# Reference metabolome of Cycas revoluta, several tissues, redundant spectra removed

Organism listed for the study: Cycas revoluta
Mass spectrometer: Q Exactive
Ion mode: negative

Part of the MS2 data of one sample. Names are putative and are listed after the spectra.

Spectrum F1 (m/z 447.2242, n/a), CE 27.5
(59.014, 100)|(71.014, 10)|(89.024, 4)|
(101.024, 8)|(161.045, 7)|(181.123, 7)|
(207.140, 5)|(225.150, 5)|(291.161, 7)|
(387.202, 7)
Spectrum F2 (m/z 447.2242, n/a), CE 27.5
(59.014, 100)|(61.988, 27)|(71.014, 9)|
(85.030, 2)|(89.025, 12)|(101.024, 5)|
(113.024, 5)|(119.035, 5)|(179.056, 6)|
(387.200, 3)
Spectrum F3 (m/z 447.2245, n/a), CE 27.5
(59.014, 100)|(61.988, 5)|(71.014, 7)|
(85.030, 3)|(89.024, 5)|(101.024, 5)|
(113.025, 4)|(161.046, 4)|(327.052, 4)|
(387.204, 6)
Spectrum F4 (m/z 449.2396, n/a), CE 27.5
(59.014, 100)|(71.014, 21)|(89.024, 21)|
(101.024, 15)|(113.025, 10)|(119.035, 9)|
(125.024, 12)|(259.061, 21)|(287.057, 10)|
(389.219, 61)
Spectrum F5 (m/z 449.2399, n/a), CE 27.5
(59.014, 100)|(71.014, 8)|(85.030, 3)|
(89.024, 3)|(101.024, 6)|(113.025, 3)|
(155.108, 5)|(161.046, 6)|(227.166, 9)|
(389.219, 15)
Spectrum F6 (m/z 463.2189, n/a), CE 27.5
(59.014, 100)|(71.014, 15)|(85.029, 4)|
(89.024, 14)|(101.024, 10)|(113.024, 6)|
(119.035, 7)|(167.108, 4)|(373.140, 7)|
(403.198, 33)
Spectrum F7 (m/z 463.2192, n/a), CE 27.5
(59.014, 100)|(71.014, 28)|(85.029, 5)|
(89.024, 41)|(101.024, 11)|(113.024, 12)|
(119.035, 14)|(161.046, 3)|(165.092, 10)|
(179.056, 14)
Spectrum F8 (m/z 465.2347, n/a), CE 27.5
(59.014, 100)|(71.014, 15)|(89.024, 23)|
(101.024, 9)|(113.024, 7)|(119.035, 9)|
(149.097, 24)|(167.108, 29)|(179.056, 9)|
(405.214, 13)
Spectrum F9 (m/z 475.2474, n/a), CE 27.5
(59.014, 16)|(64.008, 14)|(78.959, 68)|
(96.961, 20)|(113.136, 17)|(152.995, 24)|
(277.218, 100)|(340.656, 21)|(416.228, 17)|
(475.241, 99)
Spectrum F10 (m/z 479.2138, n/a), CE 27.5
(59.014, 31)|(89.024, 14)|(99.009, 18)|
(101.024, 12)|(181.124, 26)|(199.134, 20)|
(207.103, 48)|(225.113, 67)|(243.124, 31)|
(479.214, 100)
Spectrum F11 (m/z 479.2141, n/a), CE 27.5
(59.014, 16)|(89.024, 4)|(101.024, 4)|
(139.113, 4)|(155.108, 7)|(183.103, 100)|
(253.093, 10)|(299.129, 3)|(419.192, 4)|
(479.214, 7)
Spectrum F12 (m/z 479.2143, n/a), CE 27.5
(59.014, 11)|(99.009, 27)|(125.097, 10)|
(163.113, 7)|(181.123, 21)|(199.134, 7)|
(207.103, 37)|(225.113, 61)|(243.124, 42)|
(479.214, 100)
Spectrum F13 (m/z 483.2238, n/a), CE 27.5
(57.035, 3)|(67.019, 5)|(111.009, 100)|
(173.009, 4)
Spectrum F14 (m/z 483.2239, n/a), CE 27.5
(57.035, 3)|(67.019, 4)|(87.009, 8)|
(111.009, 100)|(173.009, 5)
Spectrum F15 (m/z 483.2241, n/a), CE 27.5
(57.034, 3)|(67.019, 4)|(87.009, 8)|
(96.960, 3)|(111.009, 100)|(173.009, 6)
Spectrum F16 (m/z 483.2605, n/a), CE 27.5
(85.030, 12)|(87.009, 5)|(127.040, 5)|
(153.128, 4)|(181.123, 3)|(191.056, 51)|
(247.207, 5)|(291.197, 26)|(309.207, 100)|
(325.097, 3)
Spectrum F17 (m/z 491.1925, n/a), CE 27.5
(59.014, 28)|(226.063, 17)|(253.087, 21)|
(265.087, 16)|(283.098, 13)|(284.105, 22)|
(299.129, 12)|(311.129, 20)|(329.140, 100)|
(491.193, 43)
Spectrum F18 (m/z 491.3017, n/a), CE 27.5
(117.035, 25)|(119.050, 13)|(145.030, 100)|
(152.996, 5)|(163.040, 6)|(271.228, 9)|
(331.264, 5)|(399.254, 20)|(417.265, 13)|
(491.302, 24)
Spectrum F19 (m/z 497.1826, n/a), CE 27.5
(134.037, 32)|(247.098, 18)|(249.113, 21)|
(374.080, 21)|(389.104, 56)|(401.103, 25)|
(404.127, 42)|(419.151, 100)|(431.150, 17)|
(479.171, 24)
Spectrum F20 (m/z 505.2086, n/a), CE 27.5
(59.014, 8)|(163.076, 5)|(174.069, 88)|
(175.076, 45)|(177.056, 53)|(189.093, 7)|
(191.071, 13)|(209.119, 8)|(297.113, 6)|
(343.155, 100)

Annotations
F1 (447.2242): Ion formula C21H35O10-; adduct and structure open. Likely class: Prenol lipids. Estimated probability 1.00.
Peak assignments: 59.014: C2H3O2-; 71.014: C3H3O2-; 89.024: C3H5O3-; 101.024: C4H5O3-; 161.045: C6H9O5-; 181.123: C11H17O2-; 207.140: C13H19O2-; 225.150: C13H21O3-; 387.202: C19H31O8- (C2H4O2 lost)
F2 (447.2242): Ion formula C21H35O10-; adduct and structure open. Likely class: Prenol lipids.
Peak assignments: 59.014: C2H3O2-; 71.014: C3H3O2-; 89.025: C3H5O3-; 101.024: C4H5O3-; 113.024: C5H5O3-; 119.035: C4H7O4-; 179.056: C6H11O6-
F3 (447.2245): Ion formula C21H35O10-; adduct and structure open. Likely class: Prenol lipids.
Peak assignments: 59.014: C2H3O2-; 71.014: C3H3O2-; 89.024: C3H5O3-; 101.024: C4H5O3-; 387.204: C19H31O8- (C2H4O2 lost)
F4 (449.2396): Ion formula C21H37O10-; adduct and structure open.
Peak assignments: 59.014: C2H3O2-; 71.014: C3H3O2-; 89.024: C3H5O3-; 101.024: C4H5O3-; 113.025: C5H5O3-; 119.035: C4H7O4-; 125.024: C6H5O3-; 389.219: C19H33O8- (C2H4O2 lost)
Structure candidates for C19H34O8 [M+CH3COO]-, most likely first: 7-Megastigmene-3,6,9-triol 9-glucoside, CC(C=CC1(O)C(C)CC(O)CC1(C)C)OC1OC(CO)C(O)C(O)C1O (9%); Rehmaionoside B, CC(O)C=CC1(O)C(C)(C)CCCC1(C)OC1OC(CO)C(O)C(O)C1O (4%); something else (87%)
F5 (449.2399): Ion formula C21H37O10-; adduct and structure open. Estimated probability 1.00.
Peak assignments: 59.014: C2H3O2-; 71.014: C3H3O2-; 101.024: C4H5O3-; 155.108: C9H15O2-; 161.046: C6H9O5-; 227.166: C13H23O3-; 389.219: C19H33O8- (C2H4O2 lost)
Structure candidates for C19H34O8 [M+CH3COO]-, most likely first: 7-Megastigmene-3,6,9-triol 9-glucoside, CC(C=CC1(O)C(C)CC(O)CC1(C)C)OC1OC(CO)C(O)C(O)C1O (9%); Rehmaionoside B, CC(O)C=CC1(O)C(C)(C)CCCC1(C)OC1OC(CO)C(O)C(O)C1O (4%); something else (87%)
F6 (463.2189): Ion formula C21H35O11-; adduct and structure open. Likely class: Prenol lipids. Estimated probability 0.99.
Peak assignments: 59.014: C2H3O2-; 71.014: C3H3O2-; 85.029: C4H5O2-; 89.024: C3H5O3-; 101.024: C4H5O3-; 113.024: C5H5O3-; 119.035: C4H7O4-; 167.108: C10H15O2-; 403.198: C19H31O9- (C2H4O2 lost)
F7 (463.2192): Ion formula C21H35O11-; adduct and structure open. Likely class: Prenol lipids. Estimated probability 0.99.
Peak assignments: 59.014: C2H3O2-; 71.014: C3H3O2-; 85.029: C4H5O2-; 89.024: C3H5O3-; 101.024: C4H5O3-; 113.024: C5H5O3-; 119.035: C4H7O4-; 165.092: C10H13O2-; 179.056: C6H11O6-
F8 (465.2347): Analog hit: a known compound | CC(O)C=CC1(O)C(C)C(OC2OC(CO)C(O)C(O)C2O)C(O)CC1(C)C | [M+HCOO]- | delta +14.0157 | +CH2. Likely C20H36O9, observed as [M+HCOO]-. The formula is firmer than the structure.
Peak assignments: 59.014: C2H3O2-; 71.014: C3H3O2-; 89.024: C3H5O3-; 101.024: C4H5O3-; 113.024: C5H5O3-; 119.035: C4H7O4-; 179.056: C6H11O6-; 405.214: C19H33O9- (C2H4O2 lost)
F9 (475.2474): Not annotated.
F10 (479.2138): Ion formula C21H35O12-; adduct and structure open. Estimated probability 1.00.
Peak assignments: 59.014: C2H3O2-; 89.024: C3H5O3-; 99.009: C4H3O3-; 101.024: C4H5O3-; 181.124: C11H17O2-; 199.134: C11H19O3-; 207.103: C12H15O3-; 225.113: C12H17O4-; 243.124: C12H19O5-; 479.214: C21H35O12- (precursor)
F11 (479.2141): Ion formula C21H35O12-; adduct and structure open.
Peak assignments: 59.014: C2H3O2-; 101.024: C4H5O3-; 155.108: C9H15O2-; 183.103: C10H15O3-; 253.093: C9H17O8-; 479.214: C21H35O12- (precursor)
F12 (479.2143): Ion C21H35O12-, likely [M-H]- of C21H36O12; structure open. Estimated probability 0.99.
Peak assignments: 59.014: C2H3O2-; 99.009: C4H3O3-; 125.097: C8H13O-; 163.113: C11H15O-; 181.123: C11H17O2-; 199.134: C11H19O3-; 207.103: C12H15O3-; 225.113: C12H17O4-; 243.124: C12H19O5-; 479.214: C21H35O12- (precursor)
F13 (483.2238): Ion C24H35O10-, likely [M-H]- of C24H36O10; structure open. Likely class: Carboxylic acids and derivatives.
Peak assignments: 67.019: C4H3O-; 111.009: C5H3O3-; 173.009: C6H5O6-
F14 (483.2239): Ion C24H35O10-, likely [M-H]- of C24H36O10; structure open. Likely class: Carboxylic acids and derivatives. Estimated probability 0.98.
Peak assignments: 67.019: C4H3O-; 87.009: C3H3O3-; 111.009: C5H3O3-; 173.009: C6H5O6-
F15 (483.2241): Ion C24H35O10-, likely [M-H]- of C24H36O10; structure open. Likely class: Carboxylic acids and derivatives.
Peak assignments: 67.019: C4H3O-; 87.009: C3H3O3-; 111.009: C5H3O3-; 173.009: C6H5O6-
F16 (483.2605): Ion formula C25H39O9-; adduct and structure open. Estimated probability 0.95.
Peak assignments: 85.030: C4H5O2-; 87.009: C3H3O3-; 127.040: C6H7O3-; 153.128: C10H17O-; 191.056: C7H11O6-; 247.207: C17H27O-; 291.197: C18H27O3- (C7H12O6 lost); 309.207: C18H29O4- (C7H10O5 lost)
F17 (491.1925): Ion C25H31O10-, likely [M-H]- of C25H32O10; structure open. Estimated probability 1.00.
Peak assignments: 59.014: C2H3O2-; 226.063: C14H10O3-•; 253.087: C16H13O3-; 265.087: C17H13O3-; 283.098: C17H15O4-; 284.105: C17H16O4-•; 299.129: C18H19O4- (C7H12O6 lost); 311.129: C19H19O4- (C6H12O6 lost); 329.140: C19H21O5- (C6H10O5 lost); 491.193: C25H31O10- (precursor)
Structure candidates for C25H32O10 [M-H]-, most likely first: COc1cc(C2c3cc(O)ccc3CC(CO)C2COC2OC(CO)C(O)C(O)C2O)ccc1O (18%); COc1cc2c(cc1O)C(c1cccc(O)c1)C(COC1OC(CO)C(O)C(O)C1O)C(CO)C2 (in silico) (3%); something else (79%)
F18 (491.3017): Ion formula C28H43O7-; adduct and structure open. Likely class: Cinnamic acids and derivatives.
Peak assignments: 117.035: C8H5O-; 119.050: C8H7O-; 145.030: C9H5O2-; 163.040: C9H7O3-; 271.228: C16H31O3-; 331.264: C22H35O2- (C6H8O5 lost); 399.254: C25H35O4- (C3H8O3 lost); 417.265: C25H37O5- (C3H6O2 lost); 491.302: C28H43O7- (precursor)
F19 (497.1826): Unknown.
F20 (505.2086): Ion C26H33O10-, likely [M-H]- of C26H34O10; structure open.
Peak assignments: 59.014: C2H3O2-; 163.076: C10H11O2-; 174.069: C11H10O2-•; 175.076: C11H11O2-; 177.056: C10H9O3-; 189.093: C12H13O2-; 191.071: C11H11O3-; 209.119: C12H17O3-; 297.113: C18H17O4-; 343.155: C20H23O5- (C6H10O5 lost)
